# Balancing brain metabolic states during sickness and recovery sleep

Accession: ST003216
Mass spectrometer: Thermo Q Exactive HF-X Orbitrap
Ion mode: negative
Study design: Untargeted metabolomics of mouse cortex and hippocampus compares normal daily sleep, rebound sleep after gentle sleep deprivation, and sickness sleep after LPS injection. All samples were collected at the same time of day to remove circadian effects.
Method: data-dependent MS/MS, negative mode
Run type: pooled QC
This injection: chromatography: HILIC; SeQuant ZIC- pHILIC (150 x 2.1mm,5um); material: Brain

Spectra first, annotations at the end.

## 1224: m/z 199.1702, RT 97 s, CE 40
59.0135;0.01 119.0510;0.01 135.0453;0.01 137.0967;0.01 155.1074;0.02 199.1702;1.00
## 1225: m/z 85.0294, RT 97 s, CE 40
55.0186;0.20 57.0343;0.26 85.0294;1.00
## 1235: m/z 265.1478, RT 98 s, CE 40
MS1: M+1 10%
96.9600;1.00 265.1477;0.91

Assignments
1224 (199.1702): C12H23O2-; most likely C12H24O2 as [M-H]-. No structure assigned.
Assigned peaks: 59.0135 C2H3O2- (loss of C10H20) | 137.0967 C9H13O- (loss of C3H10O) | 155.1074 C9H15O2- (loss of C3H8) | 199.1702 precursor
1225 (85.0294): C4H5O2-; most likely C4H6O2 as [M-H]-. No structure assigned.
Assigned peaks: 55.0186 C3H3O- (loss of CH2O) | 57.0343 C3H5O- (loss of CO) | 85.0294 precursor
Candidates for C4H6O2 [M-H]-, with the chance of each: 33% Methacrylic acid, C=C(C)C(=O)O | 14% Crotonic acid, CC=CC(=O)O | 53% not listed
1235 (265.1478): [M-H]- of C12H26O4S: Dodecyl sulfate, CCCCCCCCCCCCOS(=O)(=O)O, or an isomer much like it. Likely class: Organic sulfuric acids and derivatives.
Assigned peaks: 96.9600 HO4S- (loss of C12H24) | 265.1477 precursor
Candidates for C12H26O4S [M-H]-, with the chance of each: 91% Dodecyl sulfate, CCCCCCCCCCCCOS(=O)(=O)O | 9% not listed
